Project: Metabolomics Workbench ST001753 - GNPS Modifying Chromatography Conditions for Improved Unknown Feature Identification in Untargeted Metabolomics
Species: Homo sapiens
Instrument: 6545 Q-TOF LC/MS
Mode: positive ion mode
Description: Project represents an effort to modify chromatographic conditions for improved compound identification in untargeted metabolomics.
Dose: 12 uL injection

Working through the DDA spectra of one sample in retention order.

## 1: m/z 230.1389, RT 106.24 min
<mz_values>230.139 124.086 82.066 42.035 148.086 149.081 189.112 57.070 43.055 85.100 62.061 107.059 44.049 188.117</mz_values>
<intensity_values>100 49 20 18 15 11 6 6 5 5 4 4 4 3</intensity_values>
<ann>"precursor" "C6H10N3+" "C5H8N+" "C2H4N+" "C8H10N3+ (C4H6N2 lost)" "C7H9N4+ (C5H7N lost)" "C10H13N4+ (C2H3N lost)" "C4H9+" "C3H7+" "C6H13+" "" "" "C2H6N+" "C11H14N3+ (CH2N2 lost)"</ann>
Result: The ion is C12H16N5+. Class: Diazines. (p = 0.94)

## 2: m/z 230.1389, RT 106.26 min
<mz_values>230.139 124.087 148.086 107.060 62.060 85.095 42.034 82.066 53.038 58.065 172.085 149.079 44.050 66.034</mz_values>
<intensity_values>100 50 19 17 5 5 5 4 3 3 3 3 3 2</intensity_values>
<ann>"precursor" "C6H10N3+" "C8H10N3+ (C4H6N2 lost)" "C6H7N2+" "" "" "C2H4N+" "C5H8N+" "C4H5+" "C3H8N+" "" "" "C2H6N+" "C4H4N+"</ann>
Result: The ion is C12H16N5+. Class: Diazines. (p = 0.94)

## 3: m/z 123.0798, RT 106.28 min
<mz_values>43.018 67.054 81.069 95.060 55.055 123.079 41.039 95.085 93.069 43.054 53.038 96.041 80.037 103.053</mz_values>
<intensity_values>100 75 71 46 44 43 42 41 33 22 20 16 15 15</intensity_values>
<ann>"C2H3O+ (C6H8 lost)" "C5H7+ (C3H4O lost)" "C6H9+ (C2H2O lost)" "" "C4H7+ (C4H4O lost)" "precursor" "C3H5+ (C5H6O lost)" "C7H11+ (CO lost)" "C7H9+ (CH2O lost)" "C3H7+ (C5H4O lost)" "C4H5+ (C4H6O lost)" "" "" ""</ann>
Result: The ion is C8H11O+. (p = 1.00)

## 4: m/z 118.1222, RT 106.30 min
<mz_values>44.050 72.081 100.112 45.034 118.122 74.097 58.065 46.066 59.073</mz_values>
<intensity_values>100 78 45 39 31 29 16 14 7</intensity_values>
<ann>"C2H6N+ (C4H10O lost)" "C4H10N+ (C2H6O lost)" "C6H14N+ (H2O lost)" "C2H5O+ (C4H11N lost)" "precursor" "C4H12N+ (C2H4O lost)" "C3H8N+ (C3H8O lost)" "C2H8N+ (C4H8O lost)" ""</ann>
Result: [M+H]+ of N,N-Diethylethanolamine (C6H15NO); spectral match. CCN(CC)CCO. Class: Organic nitrogen compounds > Organonitrogen compounds.

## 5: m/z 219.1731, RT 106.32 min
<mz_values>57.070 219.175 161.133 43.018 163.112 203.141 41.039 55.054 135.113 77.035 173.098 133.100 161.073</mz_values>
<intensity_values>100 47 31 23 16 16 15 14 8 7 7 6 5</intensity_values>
<ann>"C4H9+" "precursor" "C12H17+ (C3H6O lost)" "C2H3O+" "C11H15O+ (C4H8 lost)" "" "C3H5+" "C4H7+" "" "" "" "C10H13+ (C5H10O lost)" ""</ann>
Result: Ion C15H23O+, likely [M+H]+ of C15H22O; structure open. Class: Benzene and substituted derivatives. (p = 0.94)

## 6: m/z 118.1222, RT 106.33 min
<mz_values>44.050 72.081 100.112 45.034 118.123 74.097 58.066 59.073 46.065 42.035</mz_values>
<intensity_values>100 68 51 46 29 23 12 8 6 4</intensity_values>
<ann>"C2H6N+ (C4H10O lost)" "C4H10N+ (C2H6O lost)" "C6H14N+ (H2O lost)" "C2H5O+ (C4H11N lost)" "precursor" "C4H12N+ (C2H4O lost)" "C3H8N+ (C3H8O lost)" "" "C2H8N+ (C4H8O lost)" ""</ann>
Result: Neutral formula C6H15NO ([M+H]+); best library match N,N-Diethylethanolamine, SMILES CCN(CC)CCO. Isomers are not excluded. (Organic nitrogen compounds / Organonitrogen compounds)

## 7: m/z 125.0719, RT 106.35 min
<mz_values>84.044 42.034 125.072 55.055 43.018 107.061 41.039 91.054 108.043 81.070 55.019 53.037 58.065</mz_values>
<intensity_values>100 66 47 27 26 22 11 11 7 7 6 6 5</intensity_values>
<ann>"C4H6NO+ (C2H3N lost)" "C2H4N+ (C4H5NO lost)" "precursor" "C4H7+ (C2H2N2O lost)" "C2H3O+ (C4H6N2 lost)" "C6H7N2+ (H2O lost)" "C3H5+ (C3H4N2O lost)" "" "C6H6NO+ (NH3 lost)" "" "C3H3O+ (C3H6N2 lost)" "C4H5+ (C2H4N2O lost)" "C3H8N+ (C3HNO lost)"</ann>
Result: The ion is C6H9N2O+. (p = 0.91)

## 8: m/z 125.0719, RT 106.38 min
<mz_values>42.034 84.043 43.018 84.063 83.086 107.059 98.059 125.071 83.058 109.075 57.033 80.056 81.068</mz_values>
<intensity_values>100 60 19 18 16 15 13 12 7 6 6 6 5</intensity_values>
<ann>"C2H4N+ (C4H5NO lost)" "C4H6NO+ (C2H3N lost)" "C2H3O+ (C4H6N2 lost)" "" "" "" "C5H8NO+ (HCN lost)" "precursor" "" "" "C3H5O+ (C3H4N2 lost)" "" ""</ann>
Result: The ion is C6H9N2O+. (p = 0.91)

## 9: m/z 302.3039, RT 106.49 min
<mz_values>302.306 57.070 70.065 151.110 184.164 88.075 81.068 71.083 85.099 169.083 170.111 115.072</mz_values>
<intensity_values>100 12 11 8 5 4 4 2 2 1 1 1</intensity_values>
<ann>"precursor" "C4H9+" "C4H8N+" "" "" "C4H10NO+" "" "" "" "" "" ""</ann>
Result: Ion C18H40NO2+, likely [M+H]+ of C18H39NO2; structure open. Class: Fatty Acyls. (p = 0.93).
Possible structures (probability): 2,2'-(Tetradecylimino)diethanol, CCCCCCCCCCCCCCN(CCO)CCO as [M+H]+: 0.28 | stearic acid, CCCCCCCCCCCCCCCCCC(=O)O as [M+NH4]+: 0.09 | ethyl hexadecanoate, CCCCCCCCCCCCCCCC(=O)OCC as [M+NH4]+: 0.03 | none of these: 0.60

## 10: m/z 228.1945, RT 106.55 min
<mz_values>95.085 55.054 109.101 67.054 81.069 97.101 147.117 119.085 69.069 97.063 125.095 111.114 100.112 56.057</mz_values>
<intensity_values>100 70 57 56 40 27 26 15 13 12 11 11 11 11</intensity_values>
<ann>"C7H11+" "C4H7+" "C8H13+" "C5H7+" "C6H9+" "C7H13+" "C11H15+ (C2H11NO2 lost)" "C9H11+" "C5H9+" "" "C8H13O+" "" "C6H14N+" ""</ann>
Result: The ion is C13H26NO2+. (p = 0.98).
Possible structures for C13H25NO2 [M+H]+ (probability): 13-aminotridec-8-enoic acid, NCCCCC=CCCCCCCC(=O)O: 0.18 | none of these: 0.82

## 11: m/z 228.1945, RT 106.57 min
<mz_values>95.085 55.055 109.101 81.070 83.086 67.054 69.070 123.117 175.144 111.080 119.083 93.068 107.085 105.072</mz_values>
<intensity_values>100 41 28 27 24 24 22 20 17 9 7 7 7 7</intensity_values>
<ann>"C7H11+" "C4H7+" "C8H13+" "C6H9+" "C6H11+" "C5H7+" "C5H9+" "C9H15+" "" "C7H11O+" "" "" "C8H11+" ""</ann>
Result: The ion is C13H26NO2+. (p = 1.00)

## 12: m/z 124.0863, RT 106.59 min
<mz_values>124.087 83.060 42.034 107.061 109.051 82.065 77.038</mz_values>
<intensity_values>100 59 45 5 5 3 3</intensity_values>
<ann>"precursor" "C4H7N2+ (C2H3N lost)" "C2H4N+ (C4H6N2 lost)" "C6H7N2+ (NH3 lost)" "" "C5H8N+ (CH2N2 lost)" ""</ann>
Result: The ion is C6H10N3+. (p = 1.00)
